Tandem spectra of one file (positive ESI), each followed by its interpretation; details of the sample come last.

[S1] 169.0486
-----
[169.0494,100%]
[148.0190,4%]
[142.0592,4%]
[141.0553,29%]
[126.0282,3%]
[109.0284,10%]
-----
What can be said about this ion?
Ion formula C8H9O4+; adduct and structure open. Possibly formed in the source. Retention time: 2.3 min.
Peak assignments: m/z 109.0284 C6H5O2+ (C2H4O2 lost) | m/z 141.0553 C7H9O3+ (CO lost) | m/z 169.0494 C8H9O4+ precursor

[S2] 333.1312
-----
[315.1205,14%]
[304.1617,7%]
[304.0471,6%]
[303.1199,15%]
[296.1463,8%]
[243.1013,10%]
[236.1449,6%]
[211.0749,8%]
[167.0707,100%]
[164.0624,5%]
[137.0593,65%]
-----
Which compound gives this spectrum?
Ion formula C18H21O6+; adduct and structure open. Retention time: 2.4 min.
Peak assignments: m/z 137.0593 C8H9O2+ | m/z 167.0707 C9H11O3+ | m/z 211.0749 C14H11O2+ | m/z 243.1013 C15H15O3+ (C3H6O3 lost) | m/z 315.1205 C18H19O5+ (H2O lost)

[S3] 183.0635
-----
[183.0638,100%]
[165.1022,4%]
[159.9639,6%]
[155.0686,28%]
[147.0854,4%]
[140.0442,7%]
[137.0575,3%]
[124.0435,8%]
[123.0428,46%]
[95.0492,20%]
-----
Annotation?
Neutral formula C9H10O4 ([M+H]+); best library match Syringaldehyde, SMILES COc1cc(C=O)cc(OC)c1O. Regioisomers cannot be ruled out by MS2. Belongs to Benzenoids / Phenols. Retention time: 2.8 min.
Peak assignments: m/z 95.0492 C6H7O+ (C3H4O3 lost) | m/z 123.0428 C7H7O2+ (C2H4O2 lost) | m/z 183.0638 C9H11O4+ precursor

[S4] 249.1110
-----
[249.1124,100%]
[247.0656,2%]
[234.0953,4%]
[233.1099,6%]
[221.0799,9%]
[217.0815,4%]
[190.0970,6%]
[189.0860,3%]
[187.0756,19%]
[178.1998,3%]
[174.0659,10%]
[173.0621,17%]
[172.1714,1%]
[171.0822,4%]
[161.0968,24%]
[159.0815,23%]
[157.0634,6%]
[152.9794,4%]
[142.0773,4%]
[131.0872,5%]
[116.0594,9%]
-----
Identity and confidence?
Ion formula C14H17O4+; adduct and structure open. Retention time: 2.9 min.
Chance of each structure for C14H16O4 [M+H]+: methyl 8-methoxy-2,2-dimethylchromene-6-carboxylate, COC(=O)c1cc2c(c(OC)c1)OC(C)(C)C=C2 11% | COC(=O)C1(C)CCc2cc(OC)ccc2C1=O 9% | methyl 7-hydroxy-2,2,5-trimethylchromene-6-carboxylate, COC(=O)c1c(O)cc2c(c1C)C=CC(C)(C)O2 8% | something else 72%
Peak assignments: m/z 142.0773 C11H10+• | m/z 157.0634 C11H9O+ (C3H8O3 lost) | m/z 159.0815 C11H11O+ (C3H6O3 lost) | m/z 161.0968 C11H13O+ (C3H4O3 lost) | m/z 187.0756 C12H11O2+ (C2H6O2 lost) | m/z 221.0799 C12H13O4+ (C2H4 lost) | m/z 249.1124 C14H17O4+ precursor

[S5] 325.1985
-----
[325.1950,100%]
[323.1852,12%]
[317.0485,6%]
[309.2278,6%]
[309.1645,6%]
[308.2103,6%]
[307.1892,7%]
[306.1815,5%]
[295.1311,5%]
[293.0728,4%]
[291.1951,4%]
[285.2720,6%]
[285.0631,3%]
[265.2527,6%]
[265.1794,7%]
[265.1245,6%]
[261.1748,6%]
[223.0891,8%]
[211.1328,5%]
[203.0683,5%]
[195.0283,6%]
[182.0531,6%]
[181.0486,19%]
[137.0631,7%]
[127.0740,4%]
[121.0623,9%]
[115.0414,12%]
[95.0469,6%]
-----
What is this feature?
No confident match or formula. Retention time: 3.4 min.

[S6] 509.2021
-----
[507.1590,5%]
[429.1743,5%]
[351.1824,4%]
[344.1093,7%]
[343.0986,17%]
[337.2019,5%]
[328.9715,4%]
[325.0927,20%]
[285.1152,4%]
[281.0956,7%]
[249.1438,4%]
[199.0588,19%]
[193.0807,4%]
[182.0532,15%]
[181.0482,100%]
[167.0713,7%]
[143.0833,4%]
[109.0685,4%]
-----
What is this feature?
C25H33O11+; most likely C25H32O11 as [M+H]+. No structure assigned. Class: Tannins. Retention time: 3.4 min.
Peak assignments: m/z 167.0713 C9H11O3+ | m/z 181.0482 C9H9O4+ | m/z 199.0588 C9H11O5+ | m/z 325.0927 C15H17O8+ | m/z 337.2019 C19H29O5+ | m/z 351.1824 C19H27O6+ | m/z 429.1743 C20H29O10+ (C5H4O lost)

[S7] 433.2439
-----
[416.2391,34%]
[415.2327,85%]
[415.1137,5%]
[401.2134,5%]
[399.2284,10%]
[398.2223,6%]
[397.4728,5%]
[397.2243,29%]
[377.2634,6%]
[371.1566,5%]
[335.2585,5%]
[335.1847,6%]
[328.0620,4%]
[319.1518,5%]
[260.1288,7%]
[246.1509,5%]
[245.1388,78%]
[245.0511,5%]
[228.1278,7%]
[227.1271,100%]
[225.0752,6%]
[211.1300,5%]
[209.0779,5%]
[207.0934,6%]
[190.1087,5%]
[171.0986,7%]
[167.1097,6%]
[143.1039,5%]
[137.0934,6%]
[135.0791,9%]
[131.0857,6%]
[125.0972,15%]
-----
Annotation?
Best ion formula, uncertain: C21H37O9+. Retention time: 4.5 min.
Peak assignments: m/z 125.0972 C8H13O+ | m/z 131.0857 C10H11+ | m/z 135.0791 C9H11O+ | m/z 225.0752 C11H13O5+ | m/z 227.1271 C12H19O4+ | m/z 245.1388 C12H21O5+ | m/z 319.1518 C18H23O5+ | m/z 335.1847 C19H27O5+ (C2H10O4 lost) | m/z 397.2243 C21H33O7+ (2 H2O lost) | m/z 415.2327 C21H35O8+ (H2O lost) | m/z 416.2391 C21H36O8+•

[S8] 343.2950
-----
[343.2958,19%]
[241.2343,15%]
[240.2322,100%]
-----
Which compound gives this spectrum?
Ion formula C19H39N2O3+; adduct and structure open. Class: Carboxylic acids and derivatives. Retention time: 4.7 min.
Peak assignments: m/z 240.2322 C15H30NO+ | m/z 343.2958 C19H39N2O3+ precursor

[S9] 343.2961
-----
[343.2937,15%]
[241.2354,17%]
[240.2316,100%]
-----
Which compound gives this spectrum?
Ion formula C19H39N2O3+; adduct and structure open. Class: Carboxylic acids and derivatives. Retention time: 4.7 min.
Peak assignments: m/z 240.2316 C15H30NO+ | m/z 343.2937 C19H39N2O3+ precursor

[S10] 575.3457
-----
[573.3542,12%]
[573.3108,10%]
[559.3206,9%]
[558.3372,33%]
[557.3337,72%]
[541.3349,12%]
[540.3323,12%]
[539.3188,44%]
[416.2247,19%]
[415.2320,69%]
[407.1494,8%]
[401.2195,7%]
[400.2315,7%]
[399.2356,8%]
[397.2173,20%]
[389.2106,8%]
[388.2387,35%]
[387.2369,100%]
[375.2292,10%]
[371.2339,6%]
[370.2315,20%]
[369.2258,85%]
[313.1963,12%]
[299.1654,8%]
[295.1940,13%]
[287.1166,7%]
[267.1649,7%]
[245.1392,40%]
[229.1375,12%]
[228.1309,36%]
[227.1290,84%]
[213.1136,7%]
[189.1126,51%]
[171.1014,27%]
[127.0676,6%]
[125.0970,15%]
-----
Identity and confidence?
C29H51O11+; most likely C29H50O11 as [M+H]+. No structure assigned. Class: Glycerolipids. Retention time: 5.2 min.
Peak assignments: m/z 125.0970 C8H13O+ | m/z 171.1014 C9H15O3+ | m/z 189.1126 C9H17O4+ | m/z 213.1136 C11H17O4+ | m/z 227.1290 C12H19O4+ | m/z 245.1392 C12H21O5+ | m/z 299.1654 C19H23O3+ | m/z 313.1963 C24H25+ | m/z 369.2258 C20H33O6+ | m/z 387.2369 C20H35O7+ | m/z 399.2356 C21H35O7+ | m/z 401.2195 C20H33O8+ | m/z 415.2320 C21H35O8+ | m/z 539.3188 C29H47O9+ (2 H2O lost) | m/z 540.3323 C29H48O9+• | m/z 557.3337 C29H49O10+ (H2O lost)

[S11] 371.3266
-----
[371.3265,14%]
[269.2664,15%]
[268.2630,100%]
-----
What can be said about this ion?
Ion formula C21H43N2O3+; adduct and structure open. Retention time: 5.3 min.
Peak assignments: m/z 268.2630 C17H34NO+ | m/z 371.3265 C21H43N2O3+ precursor

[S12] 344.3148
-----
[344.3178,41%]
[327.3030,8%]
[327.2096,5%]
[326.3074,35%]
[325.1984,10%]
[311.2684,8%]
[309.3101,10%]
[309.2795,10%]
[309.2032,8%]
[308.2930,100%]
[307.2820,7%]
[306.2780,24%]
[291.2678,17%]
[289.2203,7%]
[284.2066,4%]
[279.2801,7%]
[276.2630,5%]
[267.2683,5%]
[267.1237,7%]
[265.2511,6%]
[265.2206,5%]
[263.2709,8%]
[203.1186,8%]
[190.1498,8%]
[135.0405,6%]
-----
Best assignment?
Ion formula C20H42NO3+; adduct and structure open. Retention time: 5.4 min.
Peak assignments: m/z 265.2511 C18H33O+ (C2H9NO2 lost) | m/z 267.2683 C18H35O+ (C2H7NO2 lost) | m/z 291.2678 C20H35O+ (2 H2O + NH3 lost) | m/z 308.2930 C20H38NO+ (2 H2O lost) | m/z 309.2795 C20H37O2+ (H2O + NH3 lost) | m/z 326.3074 C20H40NO2+ (H2O lost) | m/z 344.3178 C20H42NO3+ precursor

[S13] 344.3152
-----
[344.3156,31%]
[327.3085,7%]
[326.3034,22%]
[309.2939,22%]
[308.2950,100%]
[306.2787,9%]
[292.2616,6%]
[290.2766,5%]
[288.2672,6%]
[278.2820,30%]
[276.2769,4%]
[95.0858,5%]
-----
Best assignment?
C20H42NO3+; most likely C20H41NO3 as [M+H]+. No structure assigned. Retention time: 5.4 min.
Peak assignments: m/z 95.0858 C7H11+ | m/z 278.2820 C19H36N+ (CH6O3 lost) | m/z 292.2616 C19H34NO+ (CH8O2 lost) | m/z 308.2950 C20H38NO+ (2 H2O lost) | m/z 326.3034 C20H40NO2+ (H2O lost) | m/z 344.3156 C20H42NO3+ precursor

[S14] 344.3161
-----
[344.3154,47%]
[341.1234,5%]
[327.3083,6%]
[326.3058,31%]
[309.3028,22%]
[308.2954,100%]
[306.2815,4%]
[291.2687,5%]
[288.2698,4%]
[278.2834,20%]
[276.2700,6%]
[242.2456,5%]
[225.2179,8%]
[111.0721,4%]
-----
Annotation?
C20H42NO3+; most likely C20H41NO3 as [M+H]+. No structure assigned. Retention time: 5.4 min.
Peak assignments: m/z 276.2700 C19H34N+ (CH8O3 lost) | m/z 278.2834 C19H36N+ (CH6O3 lost) | m/z 291.2687 C20H35O+ (2 H2O + NH3 lost) | m/z 308.2954 C20H38NO+ (2 H2O lost) | m/z 326.3058 C20H40NO2+ (H2O lost) | m/z 344.3154 C20H42NO3+ precursor

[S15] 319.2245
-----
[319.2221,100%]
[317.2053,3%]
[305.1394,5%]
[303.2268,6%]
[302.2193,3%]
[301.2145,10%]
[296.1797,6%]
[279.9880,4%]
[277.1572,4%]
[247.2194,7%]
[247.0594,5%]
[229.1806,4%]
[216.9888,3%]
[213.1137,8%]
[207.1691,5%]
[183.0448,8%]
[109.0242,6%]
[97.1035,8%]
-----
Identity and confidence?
No confident match or formula. Retention time: 5.5 min.

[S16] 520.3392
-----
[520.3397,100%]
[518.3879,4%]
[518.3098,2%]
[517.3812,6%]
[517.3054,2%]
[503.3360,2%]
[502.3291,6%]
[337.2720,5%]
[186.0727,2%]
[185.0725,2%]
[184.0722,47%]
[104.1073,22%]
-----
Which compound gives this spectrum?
lysophosphatidylcholine; LPC 18:2; C26H50NO7P; [M+H]+. The chain is known only by its carbons and double bonds. Retention time: 5.7 min.
Peak assignments: m/z 104.1073 C5H14NO+ | m/z 184.0722 C5H15NO4P+ | m/z 337.2720 C21H37O3+ | m/z 502.3291 C26H49NO6P+ (H2O lost) | m/z 520.3397 C26H51NO7P+ precursor

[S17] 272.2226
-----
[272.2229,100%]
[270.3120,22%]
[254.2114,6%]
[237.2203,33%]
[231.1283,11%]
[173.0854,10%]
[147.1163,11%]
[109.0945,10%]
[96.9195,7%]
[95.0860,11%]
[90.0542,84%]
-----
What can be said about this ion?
C15H30NO3+; most likely C15H29NO3 as [M+H]+. No structure assigned. Class: Carboxylic acids and derivatives. Retention time: 5.7 min.
Chance of each structure for C15H29NO3 [M+H]+: N-Dodecanoyl-N-methylglycine, CCCCCCCCCCCC(=O)N(C)CC(=O)O 30% | 2-(dodecanoylamino)propanoic acid, CCCCCCCCCCCC(=O)NC(C)C(=O)O 5% | something else 65%
Peak assignments: m/z 90.0542 C3H8NO2+ | m/z 95.0860 C7H11+ | m/z 147.1163 C11H15+ | m/z 254.2114 C15H28NO2+ (H2O lost) | m/z 272.2229 C15H30NO3+ precursor

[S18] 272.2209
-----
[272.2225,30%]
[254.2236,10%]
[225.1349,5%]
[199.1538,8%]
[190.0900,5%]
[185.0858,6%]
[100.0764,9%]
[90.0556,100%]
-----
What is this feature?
C15H30NO3+; most likely C15H29NO3 as [M+H]+. No structure assigned. Class: Carboxylic acids and derivatives. Retention time: 5.8 min.
Chance of each structure for C15H29NO3 [M+H]+: N-Dodecanoyl-N-methylglycine, CCCCCCCCCCCC(=O)N(C)CC(=O)O 30% | 2-(dodecanoylamino)propanoic acid, CCCCCCCCCCCC(=O)NC(C)C(=O)O 4% | something else 66%
Peak assignments: m/z 90.0556 C3H8NO2+ | m/z 100.0764 C5H10NO+ | m/z 272.2225 C15H30NO3+ precursor

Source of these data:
Sample origin: Homo sapiens
Acquired on: maXis
Preparation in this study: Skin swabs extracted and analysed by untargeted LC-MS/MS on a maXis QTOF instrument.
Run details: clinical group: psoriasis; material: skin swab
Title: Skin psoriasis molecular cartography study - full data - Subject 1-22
Tags: Skin, Psoriasis
Repository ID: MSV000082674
